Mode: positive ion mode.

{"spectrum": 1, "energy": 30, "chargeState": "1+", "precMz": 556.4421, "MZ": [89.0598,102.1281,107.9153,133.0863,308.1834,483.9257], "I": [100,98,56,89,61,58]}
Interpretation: Composition C28H62NO9+; not identified further. Eluted at 1265 s.

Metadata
Instrument: Thermo Orbitrap ID-X Tribrid
Run details: method: positive mode lipidomics, C18; run type: pooled QC; material: Worms; chromatography: Reversed phase; Thermo Accucore Vanquish C18+ UHPLC (100 x 2.1mm, 1.5um)
Dataset: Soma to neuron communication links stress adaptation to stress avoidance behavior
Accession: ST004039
